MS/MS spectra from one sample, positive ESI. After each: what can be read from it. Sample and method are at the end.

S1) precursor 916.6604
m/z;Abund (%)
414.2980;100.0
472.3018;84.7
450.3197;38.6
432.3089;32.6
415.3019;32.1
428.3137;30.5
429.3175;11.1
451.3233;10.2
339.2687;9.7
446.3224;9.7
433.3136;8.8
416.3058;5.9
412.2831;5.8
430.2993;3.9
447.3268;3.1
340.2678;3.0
Ion formula C52H90N3O10+; adduct and structure open. This ion alone may not settle the call. Retention 5.2 min.
Annotated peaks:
- 339.2687 C24H35O+

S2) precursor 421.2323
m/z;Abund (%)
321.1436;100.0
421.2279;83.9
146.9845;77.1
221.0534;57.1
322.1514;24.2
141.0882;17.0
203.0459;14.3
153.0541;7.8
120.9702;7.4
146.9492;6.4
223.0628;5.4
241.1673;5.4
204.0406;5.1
Ion C18H39NaO7P+, likely [M+Na]+ of C18H39O7P; structure open. Likely class: Organic phosphoric acids and derivatives. Retention 9.0 min.
Annotated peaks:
- 141.0882 C6H14NaO2+
- 146.9845 C4H4O4P+
- 153.0541 C8H9O3+
- 221.0534 C6H15NaO5P+
- 321.1436 C12H27NaO6P+ loss of C6H12O
- 421.2279 C18H39NaO7P+ (precursor)
Ranked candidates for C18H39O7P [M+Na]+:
- Tri(butoxyethyl)phosphate, CCCCOCCOP(=O)(OCCOCCCC)OCCOCCCC, p=17%
- something else, p=83%

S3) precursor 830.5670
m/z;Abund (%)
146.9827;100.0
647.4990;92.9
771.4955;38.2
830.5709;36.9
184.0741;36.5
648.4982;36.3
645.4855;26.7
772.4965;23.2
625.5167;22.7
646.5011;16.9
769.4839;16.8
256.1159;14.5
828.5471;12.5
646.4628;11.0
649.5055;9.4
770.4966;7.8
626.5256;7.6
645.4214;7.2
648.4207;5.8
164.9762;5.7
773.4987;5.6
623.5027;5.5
[M+Na]+ of PC 38:5, C46H82NO8P. Retention 11.0 min.
Annotated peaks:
- 771.4955 C43H73NaO8P+ loss of C3H9N
- 830.5709 C46H82NNaO8P+ (precursor)

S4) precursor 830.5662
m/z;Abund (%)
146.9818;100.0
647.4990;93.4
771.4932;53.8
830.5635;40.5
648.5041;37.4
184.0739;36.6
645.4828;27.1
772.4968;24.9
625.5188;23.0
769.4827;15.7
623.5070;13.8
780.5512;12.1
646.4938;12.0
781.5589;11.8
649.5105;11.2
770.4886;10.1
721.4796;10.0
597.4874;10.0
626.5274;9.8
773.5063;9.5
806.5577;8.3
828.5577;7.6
[M+Na]+ of PC 38:5, C46H82NO8P. Retention 12.3 min.
Annotated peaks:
- 146.9818 C2H5NaO4P+
- 771.4932 C43H73NaO8P+ loss of C3H9N
- 773.5063 C43H75NaO8P+ loss of C3H7N

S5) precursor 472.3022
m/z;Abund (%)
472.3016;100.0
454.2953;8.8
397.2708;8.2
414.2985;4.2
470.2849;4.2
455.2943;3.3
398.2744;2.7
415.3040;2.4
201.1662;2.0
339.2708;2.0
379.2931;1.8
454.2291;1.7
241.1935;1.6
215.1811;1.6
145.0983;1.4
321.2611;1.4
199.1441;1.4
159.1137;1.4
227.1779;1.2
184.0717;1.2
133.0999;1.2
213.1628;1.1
glycodeoxycholic acid, CC(CCC(=O)NCC(=O)O)C1CCC2C3CCC4CC(O)CCC4(C)C3CC(O)C12C or a close isomer (C26H43NO5, [M+Na]+). Likely class: Steroids and steroid derivatives. Retention 5.3 min.
Annotated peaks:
- 215.1811 C16H23+
- 321.2611 C17H37O5+ loss of C9H6NNa
- 339.2708 C24H35O+ loss of C2H8NNaO4
- 379.2931 C25H40NaO+ loss of CH3NO4
- 397.2708 C24H38NaO3+ loss of C2H5NO2
- 454.2953 C26H41NNaO4+ loss of H2O
- 472.3016 C26H43NNaO5+ (precursor)
Ranked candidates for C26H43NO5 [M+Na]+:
- glycodeoxycholic acid, CC(CCC(=O)NCC(=O)O)C1CCC2C3CCC4CC(O)CCC4(C)C3CC(O)C12C, p=48%
- Glycoursodeoxycholic acid, CC(CCC(=O)NCC(=O)O)C1CCC2C3C(O)CC4CC(O)CCC4(C)C3CCC12C, p=12%
- Glycohyodeoxycholic acid, CC(CCC(=O)NCC(=O)O)C1CCC2C3CC(O)C4CC(O)CCC4(C)C3CCC12C, p=3%
- something else, p=37%

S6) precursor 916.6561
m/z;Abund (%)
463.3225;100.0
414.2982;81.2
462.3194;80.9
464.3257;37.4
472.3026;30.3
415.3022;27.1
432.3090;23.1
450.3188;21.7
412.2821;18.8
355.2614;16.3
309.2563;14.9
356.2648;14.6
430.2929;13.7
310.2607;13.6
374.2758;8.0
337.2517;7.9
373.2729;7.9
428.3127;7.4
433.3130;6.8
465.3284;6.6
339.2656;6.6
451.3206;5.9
Ion formula C52H90N3O10+; adduct and structure open. This ion alone may not settle the call. Retention 5.2 min.
Annotated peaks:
- 309.2563 C23H33+
- 337.2517 C24H33O+
- 373.2729 C24H37O3+

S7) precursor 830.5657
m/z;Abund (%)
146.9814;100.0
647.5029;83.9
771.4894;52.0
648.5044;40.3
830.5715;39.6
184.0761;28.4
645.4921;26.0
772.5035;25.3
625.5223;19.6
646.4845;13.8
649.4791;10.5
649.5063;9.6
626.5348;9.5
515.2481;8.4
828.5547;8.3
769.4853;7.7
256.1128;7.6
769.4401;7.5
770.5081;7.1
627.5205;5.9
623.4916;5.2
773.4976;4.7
[M+Na]+ of PC 38:5, C46H82NO8P. Retention 12.0 min.
Annotated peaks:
- 146.9814 C2H5NaO4P+
- 625.5223 C41H69O4+
- 770.5081 C43H74NNaO7P+ loss of C3H8O
- 771.4894 C43H73NaO8P+ loss of C3H9N
- 830.5715 C46H82NNaO8P+ (precursor)

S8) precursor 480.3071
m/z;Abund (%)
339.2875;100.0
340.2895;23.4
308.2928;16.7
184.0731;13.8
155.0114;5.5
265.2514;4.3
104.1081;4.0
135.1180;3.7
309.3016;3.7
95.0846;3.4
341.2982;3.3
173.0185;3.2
Ion formula C23H47NO7P+; adduct and structure open. Likely class: Glycerophospholipids. Retention 6.0 min.
Annotated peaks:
- 265.2514 C18H33O+
- 308.2928 C20H38NO+ loss of C3H9O6P
- 339.2875 C21H39O3+ loss of C2H8NO4P

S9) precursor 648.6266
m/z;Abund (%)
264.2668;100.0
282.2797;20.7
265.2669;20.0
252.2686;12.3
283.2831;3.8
Level 3: Cer 18:1;O2/24:1 | C42H81NO3 | [M+H]+. Double-bond positions are not determined. Retention 11.4 min.
Annotated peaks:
- 252.2686 C17H34N+
- 264.2668 C18H34N+
- 282.2797 C18H36NO+

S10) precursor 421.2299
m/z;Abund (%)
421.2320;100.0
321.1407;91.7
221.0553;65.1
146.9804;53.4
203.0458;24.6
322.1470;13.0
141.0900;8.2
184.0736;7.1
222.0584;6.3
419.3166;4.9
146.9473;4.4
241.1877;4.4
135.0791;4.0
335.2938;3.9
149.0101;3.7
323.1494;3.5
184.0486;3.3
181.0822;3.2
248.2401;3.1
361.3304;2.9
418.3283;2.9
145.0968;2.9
Ion C18H39NaO7P+, likely [M+Na]+ of C18H39O7P; structure open. Retention 8.4 min.
Annotated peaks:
- 141.0900 C8H13O2+
- 146.9804 C2H5NaO4P+
- 321.1407 C12H27NaO6P+ loss of C6H12O
- 421.2320 C18H39NaO7P+ (precursor)
Ranked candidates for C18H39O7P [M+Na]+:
- Tri(butoxyethyl)phosphate, CCCCOCCOP(=O)(OCCOCCCC)OCCOCCCC, p=17%
- something else, p=83%

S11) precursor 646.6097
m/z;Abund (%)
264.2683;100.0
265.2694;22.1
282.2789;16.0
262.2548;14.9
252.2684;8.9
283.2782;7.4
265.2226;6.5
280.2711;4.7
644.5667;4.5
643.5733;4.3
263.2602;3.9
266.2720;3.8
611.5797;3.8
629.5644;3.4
Head-group and chain ions give ceramide: Cer 18:1;O2/24:2, C42H79NO3, [M+H]+. Double-bond positions are not determined. Retention 10.7 min.
Annotated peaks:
- 252.2684 C17H34N+
- 262.2548 C18H32N+
- 264.2683 C18H34N+
- 282.2789 C18H36NO+

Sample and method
Source given for the study: animalia
Instrument: maXis
Preparation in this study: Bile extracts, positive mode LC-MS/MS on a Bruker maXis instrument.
Method: positive mode LC-MS/MS, maXis
Material: bile
Data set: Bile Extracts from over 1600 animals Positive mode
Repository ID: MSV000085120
